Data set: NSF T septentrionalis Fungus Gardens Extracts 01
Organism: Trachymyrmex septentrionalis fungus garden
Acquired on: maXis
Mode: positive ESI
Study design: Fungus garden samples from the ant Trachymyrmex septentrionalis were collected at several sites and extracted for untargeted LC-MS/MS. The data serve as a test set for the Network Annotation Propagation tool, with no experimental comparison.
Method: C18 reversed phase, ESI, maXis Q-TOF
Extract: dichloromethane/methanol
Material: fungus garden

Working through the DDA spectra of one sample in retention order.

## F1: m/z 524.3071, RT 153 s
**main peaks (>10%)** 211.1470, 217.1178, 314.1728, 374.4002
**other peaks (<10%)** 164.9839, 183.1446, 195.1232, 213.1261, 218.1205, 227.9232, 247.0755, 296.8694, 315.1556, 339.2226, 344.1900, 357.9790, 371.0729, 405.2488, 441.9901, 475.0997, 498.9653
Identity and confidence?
C25H42N5O7+; most likely C25H41N5O7 as [M+H]+. No structure assigned. Likely class: Polypeptides. Estimated probability 0.93.
Chance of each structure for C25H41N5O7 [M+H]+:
  CCC(C)C(NC(=O)C1CCCN1)C(=O)N1CCCC1C(=O)N1CCCC1C(=O)NC(C(=O)O)C(C)O (in silico) (16%)
  CC(C)CC(NC(=O)C1CCCN1)C(=O)N1CCCC1C(=O)N1CCCC1C(=O)NC(C(=O)O)C(C)O (in silico) (8%)
  not listed (76%)

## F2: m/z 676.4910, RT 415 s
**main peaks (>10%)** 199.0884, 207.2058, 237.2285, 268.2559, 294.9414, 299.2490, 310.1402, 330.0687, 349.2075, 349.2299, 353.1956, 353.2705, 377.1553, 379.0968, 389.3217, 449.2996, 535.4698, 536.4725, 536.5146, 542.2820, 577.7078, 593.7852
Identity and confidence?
[M+H]+ of PE 31:1, C36H70NO8P (rule-based lipid annotation).

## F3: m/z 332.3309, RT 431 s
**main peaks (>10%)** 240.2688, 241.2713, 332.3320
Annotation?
Benzyl-dimethyl-tetradecylammonium, CCCCCCCCCCCCCC[N+](C)(C)Cc1ccccc1 or a close isomer (C23H42N, [M]+). Likely class: Benzene and substituted derivatives. Estimated probability 0.94.
Chance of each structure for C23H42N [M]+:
  Benzyl-dimethyl-tetradecylammonium, CCCCCCCCCCCCCC[N+](C)(C)Cc1ccccc1 (94%)
  not listed (6%)

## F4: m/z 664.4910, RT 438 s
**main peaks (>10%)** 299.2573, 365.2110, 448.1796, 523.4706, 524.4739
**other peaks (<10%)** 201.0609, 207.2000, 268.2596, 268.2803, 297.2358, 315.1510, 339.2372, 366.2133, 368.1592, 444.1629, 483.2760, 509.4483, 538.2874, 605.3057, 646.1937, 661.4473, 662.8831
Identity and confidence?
phosphatidylethanolamine; PE 30:0; C35H70NO8P; [M+H]+.

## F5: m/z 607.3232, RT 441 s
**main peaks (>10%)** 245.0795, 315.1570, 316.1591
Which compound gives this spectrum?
The ion is C34H48NaO8+. Likely class: Benzene and substituted derivatives. Estimated probability 0.97.

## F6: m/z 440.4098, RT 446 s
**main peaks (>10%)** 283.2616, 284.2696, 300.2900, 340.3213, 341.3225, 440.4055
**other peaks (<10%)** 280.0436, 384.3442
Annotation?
C27H54NO3+; most likely C27H53NO3 as [M+H]+. No structure assigned. Likely class: Fatty Acyls. Estimated probability 0.93.
Chance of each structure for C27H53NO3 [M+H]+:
  CCCCCCCCCCCCCCCC(=O)OCCN1C(C)(C)CC(O)CC1(C)C (in silico) (21%)
  not listed (79%)

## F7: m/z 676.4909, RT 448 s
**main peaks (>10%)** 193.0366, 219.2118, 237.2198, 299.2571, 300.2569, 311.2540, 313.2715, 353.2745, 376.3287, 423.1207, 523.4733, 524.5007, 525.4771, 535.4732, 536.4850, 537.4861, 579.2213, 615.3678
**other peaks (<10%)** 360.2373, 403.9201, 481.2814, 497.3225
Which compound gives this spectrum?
Fragment formulas: 537.4861 C34H65O4+, 535.4732 C34H63O4+, 524.5007 C33H66NO3+, 523.4733 C33H63O4+, 497.3225 C24H50O8P+, 299.2571 C18H35O3+. phosphatidylethanolamine; PE 31:1; C36H70NO8P; [M+H]+.

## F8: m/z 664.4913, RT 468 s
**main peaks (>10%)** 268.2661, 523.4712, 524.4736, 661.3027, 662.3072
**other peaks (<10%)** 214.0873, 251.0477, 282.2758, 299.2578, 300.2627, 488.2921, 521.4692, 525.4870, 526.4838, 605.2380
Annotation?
Main product ions: 526.4838 C32H64NO4+, 525.4870 C33H65O4+, 523.4712 C33H63O4+, 521.4692 C30H66O4P+, 299.2578 C18H35O3+. phosphatidylethanolamine; PE 30:0; C35H70NO8P; [M+H]+.

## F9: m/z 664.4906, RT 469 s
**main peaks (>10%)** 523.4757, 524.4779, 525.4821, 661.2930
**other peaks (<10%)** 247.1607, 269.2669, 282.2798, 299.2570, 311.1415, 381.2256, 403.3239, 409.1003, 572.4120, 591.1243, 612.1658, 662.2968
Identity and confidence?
Level 3: PE 30:0 | C35H70NO8P | [M+H]+.

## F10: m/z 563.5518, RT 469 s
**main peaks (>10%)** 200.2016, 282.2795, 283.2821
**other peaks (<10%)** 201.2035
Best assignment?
The ion is C36H71N2O2+. Estimated probability 0.99.

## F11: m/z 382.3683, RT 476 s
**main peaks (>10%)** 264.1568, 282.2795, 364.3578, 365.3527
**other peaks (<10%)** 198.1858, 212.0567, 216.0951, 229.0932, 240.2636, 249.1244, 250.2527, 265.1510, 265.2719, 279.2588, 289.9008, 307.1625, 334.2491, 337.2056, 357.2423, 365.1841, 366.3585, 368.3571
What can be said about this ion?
The ion is C24H48NO2+. Estimated probability 0.93.

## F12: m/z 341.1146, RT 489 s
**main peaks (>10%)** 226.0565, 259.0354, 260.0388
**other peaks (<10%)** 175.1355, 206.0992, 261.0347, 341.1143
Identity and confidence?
C19H21N2S2+; most likely C19H20N2S2 as [M+H]+. No structure assigned. Likely class: Benzothiazoles. Estimated probability 0.98.

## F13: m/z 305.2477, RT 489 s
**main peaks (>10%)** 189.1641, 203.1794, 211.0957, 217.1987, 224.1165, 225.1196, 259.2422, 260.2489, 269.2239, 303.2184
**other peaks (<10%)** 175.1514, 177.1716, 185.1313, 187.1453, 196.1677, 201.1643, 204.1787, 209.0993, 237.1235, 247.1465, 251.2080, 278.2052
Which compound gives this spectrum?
Fragments: 259.2422 C19H31+, 203.1794 C15H23+, 201.1643 C15H21+, 189.1641 C14H21+. C20H33O2+; most likely C20H32O2 as [M+H]+. No structure assigned. Likely class: Prenol lipids. Estimated probability 0.95.
Chance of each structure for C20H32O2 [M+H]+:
  8(14)-Abietenic acid, CC(C)C1C=C2CCC3C(C)(C(=O)O)CCCC3(C)C2CC1 (37%)
  8-Abietenic acid, CC(C)C1CCC2=C(CCC3C(C)(C(=O)O)CCCC23C)C1 (5%)
  CCC1(C)C=C2CCC3C(C)(C(=O)O)CCCC3(C)C2CC1 (4%)
  not listed (54%)

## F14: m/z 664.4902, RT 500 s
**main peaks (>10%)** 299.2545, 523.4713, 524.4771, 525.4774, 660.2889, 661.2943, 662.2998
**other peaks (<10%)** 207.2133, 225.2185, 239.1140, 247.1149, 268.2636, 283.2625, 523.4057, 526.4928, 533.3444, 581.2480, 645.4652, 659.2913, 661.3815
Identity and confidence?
Level 3: PE 30:0 | C35H70NO8P | [M+H]+.

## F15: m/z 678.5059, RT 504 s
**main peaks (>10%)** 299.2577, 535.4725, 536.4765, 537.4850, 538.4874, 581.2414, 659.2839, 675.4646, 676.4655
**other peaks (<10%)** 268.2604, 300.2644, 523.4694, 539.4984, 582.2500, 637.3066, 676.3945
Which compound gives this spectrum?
[M+H]+ of PE 31:0, C36H72NO8P (rule-based lipid annotation).

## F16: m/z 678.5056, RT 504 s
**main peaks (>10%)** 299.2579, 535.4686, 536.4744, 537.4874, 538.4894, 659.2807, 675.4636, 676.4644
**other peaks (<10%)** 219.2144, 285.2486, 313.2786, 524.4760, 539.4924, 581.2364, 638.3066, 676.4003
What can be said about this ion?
Peaks explained: 537.4874 C34H65O4+, 299.2579 C18H35O3+. Lipid: PE 31:0 (C36H72NO8P, [M+H]+).

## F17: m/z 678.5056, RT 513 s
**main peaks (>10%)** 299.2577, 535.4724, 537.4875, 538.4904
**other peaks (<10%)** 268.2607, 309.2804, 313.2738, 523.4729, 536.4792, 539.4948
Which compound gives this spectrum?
Lipid: PE 31:0 (C36H72NO8P, [M+H]+).

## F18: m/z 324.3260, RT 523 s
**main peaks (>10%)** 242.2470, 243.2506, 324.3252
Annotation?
C21H42NO+; most likely C21H41NO as [M+H]+. No structure assigned. Estimated probability 0.96.
Chance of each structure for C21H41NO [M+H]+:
  CCCCCCCCCCCCCCC(=O)NC1CCCCC1 (in silico) (10%)
  not listed (90%)

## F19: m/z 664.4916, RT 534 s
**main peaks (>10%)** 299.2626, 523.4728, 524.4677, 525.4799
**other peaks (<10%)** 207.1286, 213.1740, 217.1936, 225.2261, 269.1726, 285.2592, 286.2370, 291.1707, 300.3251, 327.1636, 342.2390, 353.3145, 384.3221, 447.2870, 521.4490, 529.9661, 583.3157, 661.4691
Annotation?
phosphatidylethanolamine; PE 30:0; C35H70NO8P; [M+H]+.

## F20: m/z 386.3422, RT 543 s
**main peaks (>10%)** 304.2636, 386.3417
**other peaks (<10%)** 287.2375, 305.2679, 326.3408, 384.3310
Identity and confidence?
C26H44NO+; most likely C26H43NO as [M+H]+. No structure assigned. Estimated probability 0.93.
Chance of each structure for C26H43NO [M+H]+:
  CC1CCC2C(CCC3C2CCC2(C)C(C(=O)NC4CCCCC4)CCC32)C1 (5%)
  CCC1(C)CC=C2C(CCC3C(C)(C(=O)NC4CCCCC4)CCCC23C)C1 (in silico) (5%)
  C=C1CCC2C(CC)(CCC3C(C)(C(=O)NC4CCCCC4)CCCC23C)C1 (3%)
  not listed (87%)

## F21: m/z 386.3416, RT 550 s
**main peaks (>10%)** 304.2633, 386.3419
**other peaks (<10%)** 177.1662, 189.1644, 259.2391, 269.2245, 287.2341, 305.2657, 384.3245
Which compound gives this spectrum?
Assigned ions: 304.2633 C20H34NO+, 189.1644 C14H21+. C26H44NO+; most likely C26H43NO as [M+H]+. No structure assigned. Estimated probability 0.94.
Chance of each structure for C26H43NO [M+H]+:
  CC1CCC2C(CCC3C2CCC2(C)C(C(=O)NC4CCCCC4)CCC32)C1 (5%)
  CCC1(C)CC=C2C(CCC3C(C)(C(=O)NC4CCCCC4)CCCC23C)C1 (in silico) (5%)
  C=C1CCC2C(CC)(CCC3C(C)(C(=O)NC4CCCCC4)CCCC23C)C1 (3%)
  not listed (87%)

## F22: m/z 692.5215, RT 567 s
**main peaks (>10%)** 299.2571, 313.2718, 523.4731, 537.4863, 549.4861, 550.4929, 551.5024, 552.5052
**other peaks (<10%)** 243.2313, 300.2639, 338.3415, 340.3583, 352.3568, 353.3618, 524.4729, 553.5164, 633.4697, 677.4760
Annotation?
Fragment formulas: 551.5024 C35H67O4+, 299.2571 C18H35O3+. Level 3: PE 32:0 | C37H74NO8P | [M+H]+.

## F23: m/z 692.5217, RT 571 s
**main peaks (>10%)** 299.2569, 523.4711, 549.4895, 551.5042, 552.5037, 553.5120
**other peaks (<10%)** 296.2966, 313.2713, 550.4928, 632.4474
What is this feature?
PE 32:0, C37H74NO8P, [M+H]+; phosphatidylethanolamine by its class-specific fragments.

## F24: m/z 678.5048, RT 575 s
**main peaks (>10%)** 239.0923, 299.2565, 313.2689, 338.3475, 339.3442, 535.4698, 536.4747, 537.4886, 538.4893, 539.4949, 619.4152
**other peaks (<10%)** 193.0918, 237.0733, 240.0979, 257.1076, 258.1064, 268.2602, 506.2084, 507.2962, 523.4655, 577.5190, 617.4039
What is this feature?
Lipid: PE 31:0 (C36H72NO8P, [M+H]+).

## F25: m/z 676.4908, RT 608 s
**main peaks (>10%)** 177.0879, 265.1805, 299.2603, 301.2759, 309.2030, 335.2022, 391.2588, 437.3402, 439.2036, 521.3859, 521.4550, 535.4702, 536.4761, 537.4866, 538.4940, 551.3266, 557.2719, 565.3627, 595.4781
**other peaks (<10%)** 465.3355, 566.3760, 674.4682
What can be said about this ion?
PE 31:1, C36H70NO8P, [M+H]+; phosphatidylethanolamine by its class-specific fragments.
